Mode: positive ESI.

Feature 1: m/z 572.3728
104.107 60 C5H14NO+
105.112 8
125.001 11 C2H6O4P+
166.066 6 C12H8N+
184.072 100 C5H15NO4P+
185.074 7
ID: Lipid: LPC 22:4 (C30H54NO7P, [M+H]+). Elutes at 2221 s.

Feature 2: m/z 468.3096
104.107 100 C5H14NO+
105.112 5
109.099 4
121.104 3
124.999 38 C2H6O4P+
166.063 7 C5H13NO3P+
184.073 94 C5H15NO4P+
184.196 3
185.076 9
ID: lysophosphatidylcholine; LPC 14:0; C22H46NO7P; [M+H]+. Branching and the place of the chain on the backbone are not determined. Elutes at 2130 s.

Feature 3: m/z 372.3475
101.060 13 C5H9O2+
107.084 6
109.103 10
111.047 8
111.116 3
119.083 5
121.102 5 C9H13+
123.076 8
123.118 4 C9H15+
124.093 5
125.097 4 C8H13O+
133.100 5
135.117 3
186.970 5
269.264 7
283.264 100 C18H35O2+ (C4H11NO lost)
284.267 33
284.354 3
ID: The ion is C22H46NO3+. Elutes at 2075 s.

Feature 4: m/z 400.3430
109.102 10 C8H13+
123.117 4 C9H15+
129.078 7
144.101 40 C7H14NO2+
283.264 100 C18H35O2+
284.266 14
ID: Tentative composition C23H46NO4+. Elutes at 2068 s.

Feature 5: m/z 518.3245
104.108 47 C5H14NO+
124.999 19 C2H6O4P+
166.063 5 C5H13NO3P+
184.073 100 C5H15NO4P+
184.191 3
185.075 7
ID: Fragments are those of a lysophosphatidylcholine. Mass fits LPC 18:3, C26H48NO7P, as [M+H]+. Elutes at 2100 s.

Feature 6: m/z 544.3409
104.107 54 C5H14NO+
105.069 9 C8H9+
105.107 4
106.050 7 C3H8NO3+
107.086 5 C8H11+
119.086 8 C9H11+
121.101 4 C9H13+
125.000 15 C2H6O4P+
129.059 5
131.086 5 C10H11+
133.102 6 C10H13+
147.117 3
166.063 4
173.021 4
184.074 100 C5H15NO4P+
185.077 7
ID: Fragments are those of a lysophosphatidylcholine. Mass fits LPC 20:4, C28H50NO7P, as [M+H]+. Elutes at 2175 s.

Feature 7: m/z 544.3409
104.108 69 C5H14NO+
105.110 4
125.000 18 C2H6O4P+
166.063 5 C5H13NO3P+
184.074 100 C5H15NO4P+
185.077 6
ID: Level 3: LPC 20:4 | C28H50NO7P | [M+H]+. Elutes at 2147 s.

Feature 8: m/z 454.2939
101.062 12
103.075 32 C5H11O2+
107.086 15 C8H11+
109.102 100 C8H13+
110.105 12
117.093 13
121.098 16
123.115 17
131.097 15
135.108 15
149.130 16
161.131 12
226.211 11
257.245 20
282.281 60 C18H36NO+
283.288 13
313.275 31 C19H37O3+
314.272 14
ID: lysophosphatidylethanolamine; LPE 16:0; C21H44NO7P; [M+H]+. Elutes at 2115 s.

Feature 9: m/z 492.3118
104.107 68 C5H14NO+
105.107 3
107.082 4
109.101 8 C8H13+
111.085 6
121.101 6 C9H13+
124.999 21
161.129 4
166.065 7 C12H8N+
184.074 100 C5H15NO4P+
185.076 7
245.193 3
ID: Fragments are those of a lysophosphatidylcholine. Mass fits LPC 16:2, C24H46NO7P, as [M+H]+. Elutes at 2086 s.

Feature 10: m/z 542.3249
104.107 66 C5H14NO+
105.111 3
125.000 19 C2H6O4P+
166.063 7 C5H13NO3P+
184.074 100 C5H15NO4P+
185.076 6
185.113 5
283.264 6 C18H35O2+
ID: Lipid: LPC 20:5 (C28H48NO7P, [M+H]+). Elutes at 2093 s.

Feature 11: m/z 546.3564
104.107 92 C5H14NO+
105.113 10
106.059 4
106.114 5
120.999 14
123.118 4
124.998 17
135.108 7
149.136 4
166.063 9 C5H13NO3P+
184.073 100 C5H15NO4P+
184.194 4
186.073 4
199.143 4
203.104 6
241.157 4
283.267 4
287.227 4
ID: Level 3: LPC 20:3 | C28H52NO7P | [M+H]+. Elutes at 2217 s.

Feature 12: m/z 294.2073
105.070 37 C8H9+
107.087 18 C8H11+
109.103 7
119.085 18 C9H11+
123.044 8 C7H7O2+
123.080 13
123.113 8
131.085 9 C10H11+
133.102 22 C10H13+
137.061 27
142.076 8
146.070 14
147.093 9
161.096 100 C11H13O+
162.101 13
165.056 11 C9H9O3+
175.111 10 C12H15O+
179.105 34
ID: The ion is C17H28NO3+. Elutes at 2102 s.

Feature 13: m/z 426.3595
103.038 4
107.086 23 C8H11+
108.090 6
109.102 22 C8H13+
111.079 8 C7H11O+
111.116 6 C8H15+
121.102 31 C9H13+
122.106 4
123.118 6
125.098 3
129.079 15
135.116 22 C10H15+
139.110 5
144.102 100 C7H14NO2+
145.105 13
149.132 8
309.280 26 C20H37O2+
310.285 5
ID: The ion is C25H48NO4+. Elutes at 2074 s.

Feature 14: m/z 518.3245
104.107 100 C5H14NO+
105.111 7
125.000 10
146.982 31 C2H5NaO4P+
184.073 59
313.275 14 C19H37O3+
314.277 5
459.248 14 C21H41NaO7P+ (C3H9N lost)
460.253 3
ID: Level 3: C24H50NO7P | [M+Na]+ | LPC 16:0 or isomer. The spectrum gives chain length, not branching or attachment site. Elutes at 2220 s.

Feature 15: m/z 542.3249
104.108 70 C5H14NO+
125.000 17 C2H6O4P+
166.063 5 C5H13NO3P+
184.074 100 C5H15NO4P+
184.191 6
185.077 4
ID: Fragments are those of a lysophosphatidylcholine. Mass fits LPC 20:5, C28H48NO7P, as [M+H]+. Elutes at 2143 s.

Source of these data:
Listed for the study as a whole: rat, mouse
Mass spectrometer: 6530 QTOF/MS
Preparation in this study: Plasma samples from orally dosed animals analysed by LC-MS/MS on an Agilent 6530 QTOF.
Sample: time: 2 h; material: plasma
Study: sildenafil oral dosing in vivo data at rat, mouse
Keywords: sildenafil, in vivo, oral dosing, rat, mouse
Repository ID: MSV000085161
